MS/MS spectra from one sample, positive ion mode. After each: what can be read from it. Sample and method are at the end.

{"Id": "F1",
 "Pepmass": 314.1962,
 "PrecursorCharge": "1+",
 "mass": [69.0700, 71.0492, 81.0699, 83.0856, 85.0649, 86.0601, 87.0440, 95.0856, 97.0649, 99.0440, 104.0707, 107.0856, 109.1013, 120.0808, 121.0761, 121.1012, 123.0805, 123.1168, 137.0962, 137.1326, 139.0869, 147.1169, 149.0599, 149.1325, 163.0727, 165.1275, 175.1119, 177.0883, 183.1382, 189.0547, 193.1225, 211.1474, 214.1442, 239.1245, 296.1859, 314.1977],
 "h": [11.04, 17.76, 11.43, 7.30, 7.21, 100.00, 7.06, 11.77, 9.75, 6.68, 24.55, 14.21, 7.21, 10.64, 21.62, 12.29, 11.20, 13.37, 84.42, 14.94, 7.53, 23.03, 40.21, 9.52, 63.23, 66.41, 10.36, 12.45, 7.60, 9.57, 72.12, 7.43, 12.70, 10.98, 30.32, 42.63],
 "label": ["C5H9+", "C4H7O+", "C6H9+", "C6H11+", "C5H9O+", "C4H8NO+", "C4H7O2+", "C7H11+", "C6H9O+", "C5H7O2+", "C4H10NO2+", "C8H11+", "C8H13+", "C8H10N+ loss of C8H18O5", "", "", "C8H11O+ loss of C8H17NO4", "", "C9H13O+ loss of C7H15NO4", "C10H17+ loss of C6H11NO5", "", "C11H15+ loss of C5H13NO5", "C9H9O2+ loss of C7H19NO3", "C11H17+ loss of C5H11NO5", "", "C11H17O+ loss of C5H11NO4", "", "", "C11H19O2+ loss of C5H9NO3", "", "C12H17O2+ loss of C4H11NO3", "", "C11H20NO3+ loss of C5H8O2", "", "C16H26NO4+ loss of H2O", "C16H28NO5+ precursor"]}
Composition C16H28NO5+; not identified further. Confidence 0.94. It comes off at 227 s.

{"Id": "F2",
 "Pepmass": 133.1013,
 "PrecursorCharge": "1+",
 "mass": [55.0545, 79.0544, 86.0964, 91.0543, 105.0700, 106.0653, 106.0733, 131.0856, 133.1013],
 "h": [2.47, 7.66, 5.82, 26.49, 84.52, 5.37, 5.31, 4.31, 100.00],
 "label": ["", "C6H7+ loss of C4H6", "", "C7H7+ loss of C3H6", "C8H9+ loss of C2H4", "", "", "", "C10H13+ precursor"]}
Composition C10H13+; not identified further. Confidence 1.00. It comes off at 228 s.

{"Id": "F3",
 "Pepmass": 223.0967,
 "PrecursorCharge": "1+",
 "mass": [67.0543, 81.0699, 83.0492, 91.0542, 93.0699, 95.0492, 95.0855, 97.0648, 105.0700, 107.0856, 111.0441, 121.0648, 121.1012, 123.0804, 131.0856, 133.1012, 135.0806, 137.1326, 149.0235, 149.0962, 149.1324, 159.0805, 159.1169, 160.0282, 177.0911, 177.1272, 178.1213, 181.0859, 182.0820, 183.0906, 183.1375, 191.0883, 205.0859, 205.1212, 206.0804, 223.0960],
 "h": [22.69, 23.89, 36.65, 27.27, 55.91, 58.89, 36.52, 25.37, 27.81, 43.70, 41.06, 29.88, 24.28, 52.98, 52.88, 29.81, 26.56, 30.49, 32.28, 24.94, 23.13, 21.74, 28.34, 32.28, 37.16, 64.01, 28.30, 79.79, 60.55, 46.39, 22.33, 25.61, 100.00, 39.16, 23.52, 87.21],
 "label": ["C5H7+ loss of C7H8O4", "C6H9+ loss of C6H6O4", "C5H7O+ loss of C7H8O3", "C7H7+ loss of C5H8O4", "C7H9+ loss of C5H6O4", "C6H7O+ loss of C6H8O3", "C7H11+ loss of C5H4O4", "C6H9O+ loss of C6H6O3", "C8H9+ loss of C4H6O4", "C8H11+ loss of C4H4O4", "C6H7O2+ loss of C6H8O2", "C8H9O+ loss of C4H6O3", "", "C8H11O+ loss of C4H4O3", "C10H11+ loss of C2H4O4", "C10H13+ loss of C2H2O4", "C9H11O+ loss of C3H4O3", "", "C8H5O3+ loss of C4H10O", "C10H13O+ loss of C2H2O3", "", "C11H11O+ loss of CH2O2 + H2O", "", "", "C11H13O2+ loss of CH2O2", "", "", "C10H13O3+ loss of C2H2O", "", "", "", "", "C12H13O3+ loss of H2O", "", "", "C12H15O4+ precursor"]}
C12H15O4+; most likely C12H14O4 as [M+H]+. No structure assigned. Confidence 0.93. It comes off at 229 s.

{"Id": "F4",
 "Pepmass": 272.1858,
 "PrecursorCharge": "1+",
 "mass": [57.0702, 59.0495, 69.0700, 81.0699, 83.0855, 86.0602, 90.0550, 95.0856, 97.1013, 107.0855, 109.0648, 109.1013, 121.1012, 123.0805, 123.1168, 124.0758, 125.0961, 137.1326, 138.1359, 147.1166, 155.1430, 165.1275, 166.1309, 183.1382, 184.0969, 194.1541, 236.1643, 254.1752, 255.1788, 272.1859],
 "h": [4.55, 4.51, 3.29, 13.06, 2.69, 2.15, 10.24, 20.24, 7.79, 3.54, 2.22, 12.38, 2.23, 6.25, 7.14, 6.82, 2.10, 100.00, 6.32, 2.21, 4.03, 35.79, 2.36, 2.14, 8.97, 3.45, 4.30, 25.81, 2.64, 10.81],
 "label": ["C4H9+", "C3H7O+", "", "C6H9+ loss of C8H17NO4", "", "", "C3H8NO2+ loss of C11H18O2", "C7H11+ loss of C7H15NO4", "C7H13+ loss of C7H13NO4", "", "", "C8H13+ loss of C6H13NO4", "", "C8H11O+ loss of C6H15NO3", "", "C7H10NO+ loss of C7H16O3", "", "C10H17+ loss of C4H9NO4", "", "", "C10H19O+ loss of C4H7NO3", "C11H17O+ loss of C3H9NO3", "", "", "C9H14NO3+ loss of C5H12O", "", "C14H22NO2+ loss of 2 H2O", "C14H24NO3+ loss of H2O", "", "C14H26NO4+ precursor"]}
Composition C14H26NO4+; not identified further. Confidence 0.99. It comes off at 230 s.

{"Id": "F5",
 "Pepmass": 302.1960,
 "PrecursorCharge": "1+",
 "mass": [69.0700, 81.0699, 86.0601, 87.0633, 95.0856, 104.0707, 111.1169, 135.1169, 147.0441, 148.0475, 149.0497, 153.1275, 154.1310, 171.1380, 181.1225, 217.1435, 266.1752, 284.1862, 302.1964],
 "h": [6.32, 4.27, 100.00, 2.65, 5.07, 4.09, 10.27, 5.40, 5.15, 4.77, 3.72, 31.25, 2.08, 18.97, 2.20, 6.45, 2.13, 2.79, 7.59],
 "label": ["C5H9+", "C6H9+", "C4H8NO+", "", "C7H11+", "C4H10NO2+ loss of C11H18O3", "C8H15+ loss of C7H13NO5", "C10H15+ loss of C5H13NO5", "C9H7O2+ loss of C6H21NO3", "", "", "C10H17O+ loss of C5H11NO4", "", "C10H19O2+ loss of C5H9NO3", "", "C11H21O4+ loss of C4H7NO", "", "", "C15H28NO5+ precursor"]}
C15H28NO5+; most likely C15H27NO5 as [M+H]+. No structure assigned. Class: Carboxylic acids and derivatives. Confidence 0.98. It comes off at 230 s.
Structure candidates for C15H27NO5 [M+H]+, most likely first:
- O=C(O)CCCCCCCCCC(=O)NCCCC(=O)O (in silico) (0.13)
- something else (0.87)

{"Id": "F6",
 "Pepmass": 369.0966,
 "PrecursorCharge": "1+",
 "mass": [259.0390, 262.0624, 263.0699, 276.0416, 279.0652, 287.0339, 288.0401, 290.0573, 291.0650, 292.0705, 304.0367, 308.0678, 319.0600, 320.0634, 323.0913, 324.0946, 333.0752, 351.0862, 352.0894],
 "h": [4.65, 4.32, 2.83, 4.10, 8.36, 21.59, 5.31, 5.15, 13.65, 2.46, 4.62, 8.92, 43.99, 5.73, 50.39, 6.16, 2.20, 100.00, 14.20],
 "label": ["", "", "", "", "C17H11O4+ loss of C3H6O3", "", "", "", "C18H11O4+ loss of C2H6O3", "", "", "", "C19H11O5+ loss of CH6O2", "", "C19H15O5+ loss of CH2O2", "", "", "C20H15O6+ loss of H2O", ""]}
C20H17O7+; most likely C20H16O7 as [M+H]+. No structure assigned. Confidence 0.99. It comes off at 231 s.

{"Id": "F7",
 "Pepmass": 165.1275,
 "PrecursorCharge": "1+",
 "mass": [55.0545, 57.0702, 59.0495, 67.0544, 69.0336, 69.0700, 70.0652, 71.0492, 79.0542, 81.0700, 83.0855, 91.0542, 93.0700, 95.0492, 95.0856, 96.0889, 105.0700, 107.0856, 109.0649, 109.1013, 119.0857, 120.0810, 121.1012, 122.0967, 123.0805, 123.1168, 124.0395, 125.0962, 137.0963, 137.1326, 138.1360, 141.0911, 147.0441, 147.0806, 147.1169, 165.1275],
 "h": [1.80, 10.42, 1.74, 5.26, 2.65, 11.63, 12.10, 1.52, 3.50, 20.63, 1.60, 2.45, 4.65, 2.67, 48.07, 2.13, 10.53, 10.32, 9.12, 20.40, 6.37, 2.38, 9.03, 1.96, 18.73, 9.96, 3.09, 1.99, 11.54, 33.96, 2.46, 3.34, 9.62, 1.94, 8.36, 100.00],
 "label": ["", "C4H9+ loss of C7H8O", "", "C5H7+ loss of C6H10O", "C4H5O+ loss of C7H12", "C5H9+ loss of C6H8O", "", "", "C6H7+ loss of C5H10O", "C6H9+ loss of C5H8O", "", "C7H7+ loss of C4H10O", "C7H9+ loss of C4H8O", "C6H7O+ loss of C5H10", "C7H11+ loss of C4H6O", "", "C8H9+ loss of C3H8O", "C8H11+ loss of C3H6O", "C7H9O+ loss of C4H8", "C8H13+ loss of C3H4O", "C9H11+ loss of C2H6O", "", "", "", "C8H11O+ loss of C3H6", "", "", "C8H13O+ loss of C3H4", "C9H13O+ loss of C2H4", "C10H17+ loss of CO", "", "", "", "", "C11H15+ loss of H2O", "C11H17O+ precursor"]}
Precursor ion composition C11H17O+; no structure assigned. Co-elutes with F4, which gives this ion as a fragment: possibly formed in the source. It comes off at 232 s.

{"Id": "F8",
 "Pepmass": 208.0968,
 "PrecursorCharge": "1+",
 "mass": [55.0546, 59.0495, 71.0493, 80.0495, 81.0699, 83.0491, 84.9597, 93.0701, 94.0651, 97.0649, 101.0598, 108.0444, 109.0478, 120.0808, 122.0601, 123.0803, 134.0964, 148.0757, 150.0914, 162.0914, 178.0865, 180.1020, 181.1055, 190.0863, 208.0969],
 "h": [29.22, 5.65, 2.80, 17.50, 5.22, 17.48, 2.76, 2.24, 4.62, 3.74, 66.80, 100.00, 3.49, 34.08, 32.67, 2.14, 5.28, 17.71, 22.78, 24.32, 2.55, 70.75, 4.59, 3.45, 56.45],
 "label": ["C4H7+ loss of C7H7NO3", "C3H7O+ loss of C8H7NO2", "", "C5H6N+ loss of C6H8O3", "C6H9+ loss of C5H5NO3", "C5H7O+ loss of C6H7NO2", "", "", "C6H8N+ loss of C5H6O3", "", "C5H9O2+ loss of C6H5NO", "C6H6NO+ loss of C5H8O2", "", "C8H10N+ loss of C3H4O3", "C7H8NO+ loss of C4H6O2", "", "C9H12N+ loss of C2H2O3", "C9H10NO+ loss of C2H4O2", "C9H12NO+ loss of C2H2O2", "C10H12NO+ loss of CH2O2", "", "C10H14NO2+ loss of CO", "", "", "C11H14NO3+ precursor"]}
Composition C11H14NO3+; not identified further. Confidence 0.99. It comes off at 234 s.
Structure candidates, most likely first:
- 5-[2-formyl-5-(hydroxymethyl)pyrrol-1-yl]pentanoic acid, O=Cc1ccc(CO)n1CCCCC(=O)O as [M+H-H2O]+ (in silico) (0.06)
- CC(C)C1C(=O)OCc2ccc(C=O)n21 as [M+H]+ (0.06)
- CC(CC(=O)O)Cn1c(C=O)ccc1CO as [M+H-H2O]+ (in silico) (0.03)
- something else (0.85)

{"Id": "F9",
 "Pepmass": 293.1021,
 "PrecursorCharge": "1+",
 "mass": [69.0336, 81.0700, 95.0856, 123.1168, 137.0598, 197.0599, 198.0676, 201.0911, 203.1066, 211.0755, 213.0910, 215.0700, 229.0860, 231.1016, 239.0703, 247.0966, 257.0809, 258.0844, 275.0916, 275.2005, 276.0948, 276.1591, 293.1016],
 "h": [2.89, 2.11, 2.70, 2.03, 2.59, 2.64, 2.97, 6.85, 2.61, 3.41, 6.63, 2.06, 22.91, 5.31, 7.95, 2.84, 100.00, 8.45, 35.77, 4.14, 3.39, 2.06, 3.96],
 "label": ["", "", "", "", "", "C13H9O2+ loss of C2H8O4", "", "C13H13O2+ loss of C2H4O4", "C13H15O2+ loss of C2H2O4", "C14H11O2+ loss of CH6O4", "C14H13O2+ loss of CH4O4", "C13H11O3+ loss of C2H6O3", "C14H13O3+ loss of CH2O2 + H2O", "C14H15O3+ loss of CH2O3", "C15H11O3+ loss of 3 H2O", "C14H15O4+ loss of CH2O2", "C15H13O4+ loss of 2 H2O", "", "C15H15O5+ loss of H2O", "", "", "", "C15H17O6+ precursor"]}
C15H16O6, [M+H]+: Altenuene or an isomer (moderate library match). COc1cc(O)c2c(c1)C1=CC(O)C(O)CC1(C)OC2=O. (Organoheterocyclic compounds / Benzopyrans). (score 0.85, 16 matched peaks). It comes off at 234 s.

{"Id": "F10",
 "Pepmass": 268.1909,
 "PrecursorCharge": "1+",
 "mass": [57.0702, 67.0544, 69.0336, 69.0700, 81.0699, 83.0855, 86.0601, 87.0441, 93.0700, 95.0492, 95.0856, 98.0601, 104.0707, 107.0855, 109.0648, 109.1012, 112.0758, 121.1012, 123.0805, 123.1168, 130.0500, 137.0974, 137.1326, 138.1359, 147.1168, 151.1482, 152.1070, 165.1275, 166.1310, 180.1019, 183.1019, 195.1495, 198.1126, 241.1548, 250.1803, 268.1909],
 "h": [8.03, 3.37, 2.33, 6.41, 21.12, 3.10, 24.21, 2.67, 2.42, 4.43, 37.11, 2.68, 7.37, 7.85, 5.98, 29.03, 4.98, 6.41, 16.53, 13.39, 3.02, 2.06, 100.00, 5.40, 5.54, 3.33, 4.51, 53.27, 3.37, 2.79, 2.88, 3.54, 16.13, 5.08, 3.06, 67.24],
 "label": ["C4H9+", "", "", "C5H9+ loss of C10H17NO3", "C6H9+ loss of C9H17NO3", "", "C4H8NO+ loss of C11H18O2", "", "", "C6H7O+ loss of C9H19NO2", "C7H11+ loss of C8H15NO3", "", "C4H10NO2+ loss of C11H16O", "C8H11+ loss of C7H15NO3", "C7H9O+ loss of C8H17NO2", "C8H13+ loss of C7H13NO3", "C6H10NO+ loss of C9H16O2", "", "C8H11O+ loss of C7H15NO2", "", "", "", "C10H17+ loss of C5H9NO3", "", "C11H15+ loss of C4H11NO3", "", "C9H14NO+ loss of C6H12O2", "C11H17O+ loss of C4H9NO2", "", "", "", "", "C10H16NO3+ loss of C5H10", "", "", "C15H26NO3+ precursor"]}
Composition C15H26NO3+; not identified further. Confidence 1.00. It comes off at 237 s.

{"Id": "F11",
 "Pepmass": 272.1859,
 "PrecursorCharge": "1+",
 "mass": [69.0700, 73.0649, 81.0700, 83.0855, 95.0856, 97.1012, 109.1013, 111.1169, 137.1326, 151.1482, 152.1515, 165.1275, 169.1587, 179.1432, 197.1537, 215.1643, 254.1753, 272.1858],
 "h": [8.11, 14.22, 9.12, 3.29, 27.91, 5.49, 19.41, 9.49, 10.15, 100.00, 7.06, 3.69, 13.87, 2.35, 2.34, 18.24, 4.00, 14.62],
 "label": ["C5H9+", "C4H9O+ loss of C10H17NO3", "C6H9+ loss of C8H17NO4", "", "C7H11+ loss of C7H15NO4", "C7H13+ loss of C7H13NO4", "C8H13+ loss of C6H13NO4", "C8H15+ loss of C6H11NO4", "C10H17+ loss of C4H9NO4", "C11H19+ loss of C3H7NO4", "", "", "C11H21O+ loss of C3H5NO3", "", "", "C12H23O3+ loss of C2H3NO", "C14H24NO3+ loss of H2O", "C14H26NO4+ precursor"]}
Composition C14H26NO4+; not identified further. Class: Carboxylic acids and derivatives. Confidence 1.00. It comes off at 240 s.

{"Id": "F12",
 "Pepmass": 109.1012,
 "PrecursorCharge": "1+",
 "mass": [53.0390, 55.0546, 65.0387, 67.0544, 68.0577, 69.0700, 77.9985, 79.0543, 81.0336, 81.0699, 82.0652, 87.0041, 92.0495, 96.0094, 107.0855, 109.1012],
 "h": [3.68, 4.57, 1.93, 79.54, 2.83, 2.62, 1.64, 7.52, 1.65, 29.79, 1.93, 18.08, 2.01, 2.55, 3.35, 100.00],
 "label": ["C4H5+ loss of C4H8", "C4H7+ loss of C4H6", "", "C5H7+ loss of C3H6", "", "", "", "C6H7+ loss of C2H6", "", "C6H9+ loss of C2H4", "", "", "", "", "", "C8H13+ precursor"]}
Composition C8H13+; not identified further. Confidence 1.00. It comes off at 242 s.

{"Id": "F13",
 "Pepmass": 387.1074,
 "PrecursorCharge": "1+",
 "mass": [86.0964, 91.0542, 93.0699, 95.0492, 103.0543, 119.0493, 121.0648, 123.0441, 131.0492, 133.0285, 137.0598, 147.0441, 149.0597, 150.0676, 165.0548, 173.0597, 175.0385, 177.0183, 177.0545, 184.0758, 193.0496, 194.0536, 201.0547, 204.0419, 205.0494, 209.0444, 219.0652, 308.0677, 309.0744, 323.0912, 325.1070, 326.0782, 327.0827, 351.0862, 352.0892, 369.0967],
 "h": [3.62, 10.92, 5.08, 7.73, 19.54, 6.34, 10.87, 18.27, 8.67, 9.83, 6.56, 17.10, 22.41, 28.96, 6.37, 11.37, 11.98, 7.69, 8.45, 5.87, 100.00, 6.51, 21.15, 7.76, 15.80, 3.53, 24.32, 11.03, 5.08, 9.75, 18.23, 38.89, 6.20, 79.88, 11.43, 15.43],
 "label": ["", "C7H7+", "C7H9+", "C6H7O+", "C8H7+", "C8H7O+", "C8H9O+", "C7H7O2+", "C9H7O+", "C8H5O2+", "C8H9O2+", "C9H7O2+", "C9H9O2+", "C9H10O2+•", "C9H9O3+", "C11H9O2+", "C10H7O3+", "C9H5O4+", "C10H9O3+", "", "C10H9O4+ loss of C10H10O4", "", "C12H9O3+ loss of C8H10O5", "", "C11H9O4+ loss of C9H10O4", "", "C12H11O4+ loss of C8H8O4", "C18H12O5+•", "", "C19H15O5+ loss of CH2O2 + H2O", "C19H17O5+ loss of CH2O3", "C18H14O6+•", "", "C20H15O6+ loss of 2 H2O", "", "C20H17O7+ loss of H2O"]}
C20H19O8+; most likely C20H18O8 as [M+H]+. No structure assigned. Confidence 0.96. It comes off at 242 s.
Structure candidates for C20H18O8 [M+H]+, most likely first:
- DCA-CC, COc1cc(C2Oc3c(OC)cc(C=CC(=O)O)cc3C2C(=O)O)ccc1O (0.09)
- COc1cc(C=CC(=O)O)ccc1Oc1cc(C=CC(=O)O)cc(OC)c1O (0.04)
- something else (0.87)

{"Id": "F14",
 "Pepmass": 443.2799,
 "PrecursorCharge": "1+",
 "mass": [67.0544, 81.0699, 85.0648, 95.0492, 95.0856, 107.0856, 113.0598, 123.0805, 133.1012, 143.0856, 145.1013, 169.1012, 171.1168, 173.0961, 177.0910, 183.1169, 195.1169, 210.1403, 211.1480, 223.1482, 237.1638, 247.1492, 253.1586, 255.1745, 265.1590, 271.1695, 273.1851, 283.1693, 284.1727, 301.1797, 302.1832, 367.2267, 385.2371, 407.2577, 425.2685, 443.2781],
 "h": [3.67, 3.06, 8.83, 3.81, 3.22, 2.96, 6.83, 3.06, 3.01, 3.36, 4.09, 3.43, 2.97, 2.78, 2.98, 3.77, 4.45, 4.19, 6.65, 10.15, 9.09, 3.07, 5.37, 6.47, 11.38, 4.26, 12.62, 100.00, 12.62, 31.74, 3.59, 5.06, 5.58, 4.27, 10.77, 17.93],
 "label": ["", "", "C5H9O+", "", "", "", "C6H9O2+", "", "", "", "C11H13+", "", "", "", "", "", "C15H15+", "", "C16H19+", "C17H19+", "C18H21+", "", "C18H21O+ loss of C9H18O4", "C18H23O+ loss of C9H16O4", "C19H21O+ loss of C8H18O4", "C18H23O2+ loss of C9H16O3", "C18H25O2+ loss of C9H14O3", "C19H23O2+ loss of C8H16O3", "", "C19H25O3+ loss of C8H14O2", "", "C24H31O3+ loss of C3H8O2", "C24H33O4+ loss of C3H6O", "C27H35O3+ loss of 2 H2O", "C27H37O4+ loss of H2O", "C27H39O5+ precursor"]}
Composition C27H39O5+; not identified further. Class: Steroids and steroid derivatives. Confidence 1.00. It comes off at 243 s.

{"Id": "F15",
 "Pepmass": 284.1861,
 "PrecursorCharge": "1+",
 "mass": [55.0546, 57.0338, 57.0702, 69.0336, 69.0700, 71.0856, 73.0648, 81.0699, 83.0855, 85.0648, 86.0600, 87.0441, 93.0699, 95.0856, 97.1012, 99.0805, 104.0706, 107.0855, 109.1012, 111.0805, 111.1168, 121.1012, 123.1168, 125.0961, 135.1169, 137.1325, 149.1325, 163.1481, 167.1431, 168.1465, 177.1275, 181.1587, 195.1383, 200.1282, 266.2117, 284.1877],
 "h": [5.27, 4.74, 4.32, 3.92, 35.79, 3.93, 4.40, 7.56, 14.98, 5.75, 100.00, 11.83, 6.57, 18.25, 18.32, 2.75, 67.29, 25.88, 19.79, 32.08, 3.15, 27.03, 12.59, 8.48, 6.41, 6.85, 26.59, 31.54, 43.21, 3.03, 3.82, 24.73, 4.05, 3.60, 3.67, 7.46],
 "label": ["C4H7+", "C3H5O+", "C4H9+", "", "C5H9+", "", "C4H9O+", "C6H9+", "C6H11+", "C5H9O+ loss of C10H17NO3", "C4H8NO+ loss of C11H18O3", "C4H7O2+ loss of C11H19NO2", "C7H9+ loss of C8H17NO4", "C7H11+ loss of C8H15NO4", "C7H13+ loss of C8H13NO4", "", "C4H10NO2+ loss of C11H16O2", "C8H11+ loss of C7H15NO4", "C8H13+ loss of C7H13NO4", "C7H11O+ loss of C8H15NO3", "", "", "", "C8H13O+ loss of C7H13NO3", "C10H15+ loss of C5H11NO4", "C10H17+ loss of C5H9NO4", "C11H17+ loss of C4H9NO4", "C12H19+ loss of C3H7NO4", "C11H19O+ loss of C4H7NO3", "", "", "C12H21O+ loss of C3H5NO3", "C12H19O2+ loss of C3H7NO2", "", "", "C15H26NO4+ precursor"]}
Composition C15H26NO4+; not identified further. Confidence 1.00. It comes off at 245 s.

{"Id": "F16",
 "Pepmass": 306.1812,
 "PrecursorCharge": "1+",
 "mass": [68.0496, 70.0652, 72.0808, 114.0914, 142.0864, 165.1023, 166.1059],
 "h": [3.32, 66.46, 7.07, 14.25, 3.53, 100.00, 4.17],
 "label": ["", "C4H8N+", "C4H10N+", "C6H12NO+ loss of C10H12N2O2", "", "C9H13N2O+ loss of C7H11NO2", ""]}
Best ion formula, uncertain: C16H24N3O3+. Confidence 0.83. It comes off at 246 s.

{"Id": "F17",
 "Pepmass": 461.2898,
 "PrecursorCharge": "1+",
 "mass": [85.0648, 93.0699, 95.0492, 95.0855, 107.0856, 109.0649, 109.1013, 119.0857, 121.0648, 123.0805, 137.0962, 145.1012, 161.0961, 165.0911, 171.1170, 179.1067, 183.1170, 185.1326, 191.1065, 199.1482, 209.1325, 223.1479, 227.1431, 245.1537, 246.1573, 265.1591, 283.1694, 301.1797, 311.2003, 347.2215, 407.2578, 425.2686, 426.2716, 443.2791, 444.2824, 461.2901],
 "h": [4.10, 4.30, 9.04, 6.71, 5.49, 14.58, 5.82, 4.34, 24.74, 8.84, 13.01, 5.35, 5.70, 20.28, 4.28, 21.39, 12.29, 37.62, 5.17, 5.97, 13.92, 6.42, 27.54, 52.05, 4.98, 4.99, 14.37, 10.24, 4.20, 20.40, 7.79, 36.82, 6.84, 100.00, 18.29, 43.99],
 "label": ["C5H9O+", "C7H9+", "C6H7O+", "C7H11+", "C8H11+", "C7H9O+", "C8H13+", "C9H11+", "C8H9O+", "C8H11O+", "C9H13O+", "C11H13+", "C11H13O+", "C10H13O2+", "C13H15+", "C11H15O2+", "C14H15+", "C14H17+", "C12H15O2+", "C15H19+", "C16H17+", "C17H19+", "C16H19O+", "C16H21O2+", "", "", "C19H23O2+ loss of C8H18O4", "C19H25O3+ loss of C8H16O3", "C21H27O2+ loss of C6H14O4", "C21H31O4+ loss of C6H10O2", "C27H35O3+ loss of 3 H2O", "C27H37O4+ loss of 2 H2O", "", "C27H39O5+ loss of H2O", "", "C27H41O6+ precursor"]}
Composition C27H41O6+; not identified further. Confidence 1.00. It comes off at 246 s.

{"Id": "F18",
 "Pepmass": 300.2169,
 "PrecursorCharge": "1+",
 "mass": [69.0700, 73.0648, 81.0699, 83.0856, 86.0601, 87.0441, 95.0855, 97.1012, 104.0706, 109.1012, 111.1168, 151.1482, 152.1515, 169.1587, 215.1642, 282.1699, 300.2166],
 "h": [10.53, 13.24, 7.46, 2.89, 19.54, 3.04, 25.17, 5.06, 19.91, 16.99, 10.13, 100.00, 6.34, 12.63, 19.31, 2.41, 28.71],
 "label": ["C5H9+", "C4H9O+", "C6H9+", "", "C4H8NO+", "", "C7H11+", "C7H13+", "C4H10NO2+ loss of C12H20O2", "C8H13+ loss of C8H17NO4", "C8H15+ loss of C8H15NO4", "C11H19+ loss of C5H11NO4", "", "C11H21O+ loss of C5H9NO3", "C12H23O3+ loss of C4H7NO", "", "C16H30NO4+ precursor"]}
Composition C16H30NO4+; not identified further. Confidence 0.98. It comes off at 247 s.

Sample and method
Organism: Alternaria
Instrument: Q Exactive
Material: fungal culture extract
Time: 3 weeks
Extract: ethyl acetate
Method: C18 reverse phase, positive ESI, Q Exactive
Data set: Chemical and Genetic Fungal Diversity
Repository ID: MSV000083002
